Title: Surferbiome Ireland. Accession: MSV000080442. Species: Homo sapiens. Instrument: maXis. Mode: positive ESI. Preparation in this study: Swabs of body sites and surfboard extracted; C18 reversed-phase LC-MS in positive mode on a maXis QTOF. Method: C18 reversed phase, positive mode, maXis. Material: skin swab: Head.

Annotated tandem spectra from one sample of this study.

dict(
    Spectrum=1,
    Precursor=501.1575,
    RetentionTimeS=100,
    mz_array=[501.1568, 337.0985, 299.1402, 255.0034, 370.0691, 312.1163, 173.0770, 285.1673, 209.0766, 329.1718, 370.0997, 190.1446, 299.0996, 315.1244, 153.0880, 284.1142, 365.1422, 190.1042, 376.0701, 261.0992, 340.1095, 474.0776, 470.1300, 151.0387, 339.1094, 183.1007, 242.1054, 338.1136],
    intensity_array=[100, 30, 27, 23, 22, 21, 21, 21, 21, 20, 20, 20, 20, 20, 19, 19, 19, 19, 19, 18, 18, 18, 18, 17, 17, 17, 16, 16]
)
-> Not annotated.

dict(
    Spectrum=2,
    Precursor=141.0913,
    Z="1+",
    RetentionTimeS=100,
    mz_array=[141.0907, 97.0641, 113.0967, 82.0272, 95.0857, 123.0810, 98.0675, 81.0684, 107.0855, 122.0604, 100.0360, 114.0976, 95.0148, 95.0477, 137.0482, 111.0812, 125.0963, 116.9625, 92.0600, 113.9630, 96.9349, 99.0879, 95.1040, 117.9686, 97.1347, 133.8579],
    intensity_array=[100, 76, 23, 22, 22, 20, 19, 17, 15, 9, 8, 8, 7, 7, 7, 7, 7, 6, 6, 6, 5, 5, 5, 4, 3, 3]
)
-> The ion is C8H13O2+. Estimated probability 0.99.
Peaks:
- m/z 95.0857 C7H11+
- m/z 97.0641 C6H9O+
- m/z 111.0812 C7H11O+
- m/z 113.0967 C7H13O+
- m/z 123.0810 C8H11O+
- m/z 141.0907 precursor

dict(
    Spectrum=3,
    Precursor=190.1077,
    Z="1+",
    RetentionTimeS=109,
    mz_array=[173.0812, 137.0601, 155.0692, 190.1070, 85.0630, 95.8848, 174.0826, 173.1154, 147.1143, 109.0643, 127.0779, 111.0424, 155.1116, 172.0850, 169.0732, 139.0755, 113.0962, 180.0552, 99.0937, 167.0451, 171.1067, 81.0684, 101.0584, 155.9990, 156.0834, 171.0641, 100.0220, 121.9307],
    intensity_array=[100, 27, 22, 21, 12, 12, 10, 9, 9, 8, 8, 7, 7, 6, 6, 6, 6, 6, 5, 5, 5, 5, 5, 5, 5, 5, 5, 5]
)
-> The ion is C8H16NO4+. Estimated probability 0.99.
Peaks:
- m/z 109.0643 C7H9O+
- m/z 113.0962 C7H13O+
- m/z 137.0601 C8H9O2+
- m/z 155.0692 C8H11O3+
- m/z 173.0812 C8H13O4+
- m/z 190.1070 precursor

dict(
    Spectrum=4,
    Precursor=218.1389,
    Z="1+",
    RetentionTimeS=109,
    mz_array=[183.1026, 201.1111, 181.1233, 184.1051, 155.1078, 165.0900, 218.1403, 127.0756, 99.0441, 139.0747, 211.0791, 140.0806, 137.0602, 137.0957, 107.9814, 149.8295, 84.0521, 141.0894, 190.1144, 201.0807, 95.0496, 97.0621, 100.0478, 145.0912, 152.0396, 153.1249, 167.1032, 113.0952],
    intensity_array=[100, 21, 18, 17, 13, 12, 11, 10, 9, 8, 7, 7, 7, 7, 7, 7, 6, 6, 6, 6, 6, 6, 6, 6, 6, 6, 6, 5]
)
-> The ion is C10H20NO4+. Estimated probability 0.99.
Peaks:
- m/z 95.0496 C6H7O+
- m/z 99.0441 C5H7O2+
- m/z 113.0952 C7H13O+
- m/z 127.0756 C7H11O2+
- m/z 137.0602 C8H9O2+
- m/z 137.0957 C9H13O+
- m/z 139.0747 C8H11O2+
- m/z 165.0900 C10H13O2+
- m/z 183.1026 C10H15O3+
- m/z 201.1111 C10H17O4+
- m/z 218.1403 precursor

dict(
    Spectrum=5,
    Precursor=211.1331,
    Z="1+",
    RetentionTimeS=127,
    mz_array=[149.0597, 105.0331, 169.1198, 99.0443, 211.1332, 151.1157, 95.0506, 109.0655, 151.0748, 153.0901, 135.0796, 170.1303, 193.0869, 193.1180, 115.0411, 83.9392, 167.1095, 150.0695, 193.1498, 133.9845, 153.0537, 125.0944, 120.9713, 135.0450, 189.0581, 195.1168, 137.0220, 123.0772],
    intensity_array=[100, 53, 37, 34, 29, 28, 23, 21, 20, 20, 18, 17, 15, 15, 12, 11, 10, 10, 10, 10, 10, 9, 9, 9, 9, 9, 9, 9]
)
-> The ion is C12H19O3+. Estimated probability 0.98.
Peaks:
- m/z 99.0443 C5H7O2+
- m/z 105.0331 C7H5O+
- m/z 109.0655 C7H9O+
- m/z 135.0796 C9H11O+
- m/z 149.0597 C9H9O2+
- m/z 151.0748 C9H11O2+
- m/z 153.0537 C8H9O3+
- m/z 153.0901 C9H13O2+
- m/z 211.1332 precursor

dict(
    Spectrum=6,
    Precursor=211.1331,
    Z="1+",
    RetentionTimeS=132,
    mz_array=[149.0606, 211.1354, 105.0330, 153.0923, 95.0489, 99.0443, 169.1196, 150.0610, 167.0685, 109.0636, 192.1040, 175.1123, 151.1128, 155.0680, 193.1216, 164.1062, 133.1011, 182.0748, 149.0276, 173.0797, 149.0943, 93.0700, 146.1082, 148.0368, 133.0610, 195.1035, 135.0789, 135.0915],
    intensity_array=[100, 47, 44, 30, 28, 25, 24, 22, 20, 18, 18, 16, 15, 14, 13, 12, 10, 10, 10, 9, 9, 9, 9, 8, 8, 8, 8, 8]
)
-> The ion is C12H19O3+. Estimated probability 0.99.
Peaks:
- m/z 93.0700 C7H9+
- m/z 95.0489 C6H7O+
- m/z 99.0443 C5H7O2+
- m/z 105.0330 C7H5O+
- m/z 133.1011 C10H13+
- m/z 149.0606 C9H9O2+
- m/z 175.1123 C12H15O+
- m/z 193.1216 C12H17O2+

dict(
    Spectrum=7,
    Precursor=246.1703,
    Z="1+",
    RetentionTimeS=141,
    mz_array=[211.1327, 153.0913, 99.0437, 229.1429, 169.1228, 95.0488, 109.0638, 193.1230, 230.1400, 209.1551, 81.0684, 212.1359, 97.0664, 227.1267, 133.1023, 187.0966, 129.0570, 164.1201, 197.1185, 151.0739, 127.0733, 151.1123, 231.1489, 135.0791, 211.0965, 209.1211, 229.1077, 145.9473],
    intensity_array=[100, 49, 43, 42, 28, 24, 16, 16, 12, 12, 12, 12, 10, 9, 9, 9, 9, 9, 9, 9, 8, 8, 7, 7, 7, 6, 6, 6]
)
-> The ion is C12H24NO4+. Estimated probability 1.00.
Peaks:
- m/z 95.0488 C6H7O+
- m/z 99.0437 C5H7O2+
- m/z 109.0638 C7H9O+
- m/z 151.1123 C10H15O+
- m/z 153.0913 C9H13O2+
- m/z 169.1228 C10H17O2+
- m/z 187.0966 C9H15O4+
- m/z 193.1230 C12H17O2+
- m/z 197.1185 C11H17O3+
- m/z 211.1327 C12H19O3+
- m/z 229.1429 C12H21O4+
- m/z 230.1400 C11H20NO4+

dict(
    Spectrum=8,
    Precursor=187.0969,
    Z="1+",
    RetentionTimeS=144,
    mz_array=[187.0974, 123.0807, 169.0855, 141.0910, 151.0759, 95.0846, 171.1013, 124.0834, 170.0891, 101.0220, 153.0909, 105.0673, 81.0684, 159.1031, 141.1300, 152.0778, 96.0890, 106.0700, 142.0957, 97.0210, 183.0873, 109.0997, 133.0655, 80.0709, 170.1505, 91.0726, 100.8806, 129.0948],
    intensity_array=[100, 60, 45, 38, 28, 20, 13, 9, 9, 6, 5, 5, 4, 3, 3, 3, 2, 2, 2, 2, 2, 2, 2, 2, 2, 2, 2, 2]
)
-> Likely formula C9H14O4 ([M+H]+, ion C9H15O4+). Estimated probability 0.93.
Peaks:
- m/z 95.0846 C7H11+
- m/z 123.0807 C8H11O+
- m/z 141.0910 C8H13O2+
- m/z 151.0759 C9H11O2+
- m/z 169.0855 C9H13O3+
- m/z 187.0974 precursor
Structure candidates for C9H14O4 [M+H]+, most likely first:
- 3-(7-oxooxepan-2-yl)propanoic acid, O=C(O)CCC1CCCCC(=O)O1: 0.06
- none of these: 0.94

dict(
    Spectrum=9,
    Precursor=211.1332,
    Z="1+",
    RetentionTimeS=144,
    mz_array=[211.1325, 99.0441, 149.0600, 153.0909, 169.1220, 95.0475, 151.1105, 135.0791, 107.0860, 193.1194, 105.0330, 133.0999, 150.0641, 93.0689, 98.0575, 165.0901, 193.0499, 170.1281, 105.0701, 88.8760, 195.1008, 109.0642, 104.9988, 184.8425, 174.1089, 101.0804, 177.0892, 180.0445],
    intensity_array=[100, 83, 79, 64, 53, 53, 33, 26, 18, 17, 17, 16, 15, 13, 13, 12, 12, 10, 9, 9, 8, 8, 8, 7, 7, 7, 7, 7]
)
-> Likely formula C12H18O3 ([M+H]+, ion C12H19O3+). Estimated probability 0.92.
Peaks:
- m/z 93.0689 C7H9+
- m/z 99.0441 C5H7O2+
- m/z 105.0330 C7H5O+
- m/z 105.0701 C8H9+
- m/z 107.0860 C8H11+
- m/z 109.0642 C7H9O+
- m/z 149.0600 C9H9O2+
- m/z 153.0909 C9H13O2+
- m/z 165.0901 C10H13O2+
- m/z 169.1220 C10H17O2+
- m/z 195.1008 C11H15O3+
- m/z 211.1325 precursor

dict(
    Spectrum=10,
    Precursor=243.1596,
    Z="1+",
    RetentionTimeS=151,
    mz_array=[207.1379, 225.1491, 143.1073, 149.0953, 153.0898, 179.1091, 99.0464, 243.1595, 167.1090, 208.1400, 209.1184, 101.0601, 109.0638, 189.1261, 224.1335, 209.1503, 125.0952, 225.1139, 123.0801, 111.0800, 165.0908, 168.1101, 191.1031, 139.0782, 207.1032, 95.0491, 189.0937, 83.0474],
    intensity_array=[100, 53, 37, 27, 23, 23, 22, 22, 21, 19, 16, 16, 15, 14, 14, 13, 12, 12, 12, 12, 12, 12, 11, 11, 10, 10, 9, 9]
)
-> Likely formula C13H22O4 ([M+H]+, ion C13H23O4+). Estimated probability 0.94.
Peaks:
- m/z 95.0491 C6H7O+
- m/z 101.0601 C5H9O2+
- m/z 109.0638 C7H9O+
- m/z 111.0800 C7H11O+
- m/z 123.0801 C8H11O+
- m/z 125.0952 C8H13O+
- m/z 143.1073 C8H15O2+
- m/z 149.0953 C10H13O+
- m/z 165.0908 C10H13O2+
- m/z 207.1379 C13H19O2+
- m/z 209.1184 C12H17O3+
- m/z 225.1491 C13H21O3+
- m/z 243.1595 precursor

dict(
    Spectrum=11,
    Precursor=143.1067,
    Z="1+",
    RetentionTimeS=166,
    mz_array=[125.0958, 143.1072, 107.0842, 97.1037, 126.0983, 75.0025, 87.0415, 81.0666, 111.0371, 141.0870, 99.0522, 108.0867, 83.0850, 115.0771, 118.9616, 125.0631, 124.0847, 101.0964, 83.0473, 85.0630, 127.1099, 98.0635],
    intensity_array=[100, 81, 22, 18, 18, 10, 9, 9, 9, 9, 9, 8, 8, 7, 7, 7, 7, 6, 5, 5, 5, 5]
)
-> The ion is C8H15O2+. May be an in-source fragment. Estimated probability 1.00.
Peaks:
- m/z 83.0850 C6H11+
- m/z 101.0964 C6H13O+
- m/z 125.0958 C8H13O+
- m/z 143.1072 precursor

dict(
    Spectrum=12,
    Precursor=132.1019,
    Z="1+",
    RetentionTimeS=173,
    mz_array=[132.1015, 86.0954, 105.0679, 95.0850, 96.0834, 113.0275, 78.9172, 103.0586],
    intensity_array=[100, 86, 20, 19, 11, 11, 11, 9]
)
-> Likely formula C6H13NO2 ([M+H]+, ion C6H14NO2+). Likely class: Carboxylic acids and derivatives. Estimated probability 0.94.
Peaks:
- m/z 86.0954 C5H12N+
- m/z 132.1015 precursor
Structure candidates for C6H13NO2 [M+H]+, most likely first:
- Leucine, CC(C)CC(N)C(=O)O: 0.07
- Isoleucine, CCC(C)C(N)C(=O)O: 0.05
- none of these: 0.88

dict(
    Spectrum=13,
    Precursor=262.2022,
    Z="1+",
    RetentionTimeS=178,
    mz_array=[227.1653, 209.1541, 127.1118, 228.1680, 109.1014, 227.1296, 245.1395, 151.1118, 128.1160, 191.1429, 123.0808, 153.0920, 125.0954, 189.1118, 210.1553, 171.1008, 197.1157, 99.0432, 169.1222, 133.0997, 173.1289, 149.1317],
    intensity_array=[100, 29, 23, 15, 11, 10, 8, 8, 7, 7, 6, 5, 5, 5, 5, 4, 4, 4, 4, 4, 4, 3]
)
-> Likely formula C13H24O4 ([M+NH4]+, ion C13H28NO4+). Estimated probability 0.97.
Peaks:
- m/z 109.1014 C8H13+
- m/z 123.0808 C8H11O+
- m/z 125.0954 C8H13O+
- m/z 127.1118 C8H15O+
- m/z 151.1118 C10H15O+
- m/z 189.1118 C9H17O4+
- m/z 191.1429 C13H19O+
- m/z 209.1541 C13H21O2+
- m/z 227.1653 C13H23O3+

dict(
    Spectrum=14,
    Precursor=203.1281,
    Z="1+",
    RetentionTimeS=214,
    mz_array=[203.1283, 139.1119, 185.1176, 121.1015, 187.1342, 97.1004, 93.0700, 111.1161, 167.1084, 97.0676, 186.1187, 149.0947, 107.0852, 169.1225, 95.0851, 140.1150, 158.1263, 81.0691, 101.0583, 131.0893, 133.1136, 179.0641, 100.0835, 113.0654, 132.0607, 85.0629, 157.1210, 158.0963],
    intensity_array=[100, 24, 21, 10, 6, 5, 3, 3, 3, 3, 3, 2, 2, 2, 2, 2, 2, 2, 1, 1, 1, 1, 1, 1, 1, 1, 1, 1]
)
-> The ion is C10H19O4+. Likely class: Fatty Acyls. Estimated probability 1.00.
Peaks:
- m/z 81.0691 C6H9+
- m/z 93.0700 C7H9+
- m/z 95.0851 C7H11+
- m/z 97.1004 C7H13+
- m/z 107.0852 C8H11+
- m/z 111.1161 C8H15+
- m/z 121.1015 C9H13+
- m/z 139.1119 C9H15O+
- m/z 185.1176 C10H17O3+
- m/z 203.1283 precursor

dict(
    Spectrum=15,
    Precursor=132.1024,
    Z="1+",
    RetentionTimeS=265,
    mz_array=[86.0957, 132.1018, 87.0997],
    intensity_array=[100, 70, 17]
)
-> Likely formula C6H13NO2 ([M+H]+, ion C6H14NO2+). Likely class: Carboxylic acids and derivatives. Estimated probability 0.99.
Peaks:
- m/z 86.0957 C5H12N+
- m/z 132.1018 precursor
Structure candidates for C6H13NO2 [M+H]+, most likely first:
- Leucine, CC(C)CC(N)C(=O)O: 0.34
- Isoleucine, CCC(C)C(N)C(=O)O: 0.08
- none of these: 0.58

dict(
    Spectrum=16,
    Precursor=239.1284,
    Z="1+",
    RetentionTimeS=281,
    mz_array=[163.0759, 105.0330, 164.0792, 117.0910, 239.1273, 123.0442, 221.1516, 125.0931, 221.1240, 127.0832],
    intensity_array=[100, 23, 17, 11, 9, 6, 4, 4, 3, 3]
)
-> Likely formula C13H18O4 ([M+H]+, ion C13H19O4+). Likely class: Benzene and substituted derivatives. Estimated probability 0.94.
Peaks:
- m/z 105.0330 C7H5O+
- m/z 117.0910 C6H13O2+
- m/z 123.0442 C7H7O2+
- m/z 163.0759 C10H11O2+
- m/z 239.1273 precursor
Structure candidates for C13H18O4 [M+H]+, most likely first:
- 1-(2-hydroxypropoxy)propan-2-yl benzoate, CC(O)COCC(C)OC(=O)c1ccccc1: 0.30
- 3-(3-hydroxypropoxy)propyl benzoate, O=C(OCCCOCCCO)c1ccccc1: 0.12
- 2-(2-hydroxypropoxy)propyl benzoate, CC(O)COC(C)COC(=O)c1ccccc1: 0.06
- 1-(1-hydroxypropan-2-yloxy)propan-2-yl benzoate, CC(CO)OCC(C)OC(=O)c1ccccc1: 0.06
- 2-(1-hydroxypropan-2-yloxy)propyl benzoate, CC(CO)OC(C)COC(=O)c1ccccc1: 0.03
- none of these: 0.43

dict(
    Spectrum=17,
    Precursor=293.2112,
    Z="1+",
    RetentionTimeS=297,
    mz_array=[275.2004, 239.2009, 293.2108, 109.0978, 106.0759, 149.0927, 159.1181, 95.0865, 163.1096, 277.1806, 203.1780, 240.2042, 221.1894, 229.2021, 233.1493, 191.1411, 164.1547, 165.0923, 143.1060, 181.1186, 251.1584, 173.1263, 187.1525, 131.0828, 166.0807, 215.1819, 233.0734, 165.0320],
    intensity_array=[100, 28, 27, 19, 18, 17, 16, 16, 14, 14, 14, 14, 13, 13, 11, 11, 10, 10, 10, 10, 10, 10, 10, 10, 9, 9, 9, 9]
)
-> The ion is C18H29O3+. Estimated probability 0.97.
Peaks:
- m/z 95.0865 C7H11+
- m/z 143.1060 C8H15O2+
- m/z 221.1894 C15H25O+
- m/z 239.2009 C15H27O2+
- m/z 275.2004 C18H27O2+
- m/z 277.1806 C17H25O3+
- m/z 293.2108 precursor

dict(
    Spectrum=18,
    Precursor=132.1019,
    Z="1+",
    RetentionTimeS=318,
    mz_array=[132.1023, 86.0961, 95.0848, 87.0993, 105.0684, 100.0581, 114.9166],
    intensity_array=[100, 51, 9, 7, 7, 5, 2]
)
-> Likely formula C6H13NO2 ([M+H]+, ion C6H14NO2+). Estimated probability 0.98.
Peaks:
- m/z 86.0961 C5H12N+
- m/z 132.1023 precursor
Structure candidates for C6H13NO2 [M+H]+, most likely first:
- Leucine, CC(C)CC(N)C(=O)O: 0.07
- Isoleucine, CCC(C)C(N)C(=O)O: 0.05
- none of these: 0.88

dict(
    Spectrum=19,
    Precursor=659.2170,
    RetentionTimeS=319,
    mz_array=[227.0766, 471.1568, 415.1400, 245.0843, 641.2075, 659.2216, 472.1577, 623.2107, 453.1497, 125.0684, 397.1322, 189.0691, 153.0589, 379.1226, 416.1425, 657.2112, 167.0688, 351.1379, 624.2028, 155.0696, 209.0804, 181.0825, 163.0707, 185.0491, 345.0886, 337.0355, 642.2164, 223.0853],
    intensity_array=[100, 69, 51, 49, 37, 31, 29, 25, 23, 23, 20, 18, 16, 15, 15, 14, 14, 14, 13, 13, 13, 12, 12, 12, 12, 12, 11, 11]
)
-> No annotation.

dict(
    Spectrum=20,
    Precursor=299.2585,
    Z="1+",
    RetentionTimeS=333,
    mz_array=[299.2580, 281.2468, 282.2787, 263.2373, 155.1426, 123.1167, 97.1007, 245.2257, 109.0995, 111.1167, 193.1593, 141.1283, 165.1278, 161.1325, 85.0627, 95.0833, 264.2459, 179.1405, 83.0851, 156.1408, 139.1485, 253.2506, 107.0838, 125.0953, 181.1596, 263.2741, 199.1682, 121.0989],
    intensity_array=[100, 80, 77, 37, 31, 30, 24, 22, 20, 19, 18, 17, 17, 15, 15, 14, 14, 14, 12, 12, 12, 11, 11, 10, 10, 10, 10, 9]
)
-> The ion is C18H35O3+. Estimated probability 1.00.
Peaks:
- m/z 83.0851 C6H11+
- m/z 97.1007 C7H13+
- m/z 111.1167 C8H15+
- m/z 123.1167 C9H15+
- m/z 125.0953 C8H13O+
- m/z 139.1485 C10H19+
- m/z 141.1283 C9H17O+
- m/z 155.1426 C10H19O+
- m/z 161.1325 C12H17+
- m/z 181.1596 C12H21O+
- m/z 199.1682 C12H23O2+
- m/z 245.2257 C18H29+
- m/z 263.2373 C18H31O+
- m/z 281.2468 C18H33O2+
- m/z 299.2580 precursor

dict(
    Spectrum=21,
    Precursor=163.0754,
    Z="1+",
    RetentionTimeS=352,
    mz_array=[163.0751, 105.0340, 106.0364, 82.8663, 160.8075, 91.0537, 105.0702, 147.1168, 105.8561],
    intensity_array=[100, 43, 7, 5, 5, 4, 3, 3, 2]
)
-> The ion is C10H11O2+. May be an in-source fragment. Estimated probability 0.99.
Peaks:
- m/z 91.0537 C7H7+
- m/z 105.0340 C7H5O+
- m/z 105.0702 C8H9+
- m/z 163.0751 precursor

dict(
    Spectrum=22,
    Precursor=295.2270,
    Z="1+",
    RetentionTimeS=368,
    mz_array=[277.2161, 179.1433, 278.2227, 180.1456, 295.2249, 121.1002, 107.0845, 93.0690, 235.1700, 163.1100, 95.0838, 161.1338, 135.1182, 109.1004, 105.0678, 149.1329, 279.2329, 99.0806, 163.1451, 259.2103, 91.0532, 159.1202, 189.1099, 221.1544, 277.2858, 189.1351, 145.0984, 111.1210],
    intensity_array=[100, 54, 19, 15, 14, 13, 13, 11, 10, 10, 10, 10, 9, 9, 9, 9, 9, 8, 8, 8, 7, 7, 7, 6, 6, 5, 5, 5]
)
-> Likely formula C18H30O3 ([M+H]+, ion C18H31O3+). Estimated probability 0.84.
Peaks:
- m/z 91.0532 C7H7+
- m/z 93.0690 C7H9+
- m/z 99.0806 C6H11O+
- m/z 107.0845 C8H11+
- m/z 109.1004 C8H13+
- m/z 121.1002 C9H13+
- m/z 149.1329 C11H17+
- m/z 179.1433 C12H19O+
- m/z 221.1544 C14H21O2+
- m/z 235.1700 C15H23O2+
- m/z 277.2161 C18H29O2+
- m/z 278.2227 C18H30O2+•
- m/z 295.2249 precursor
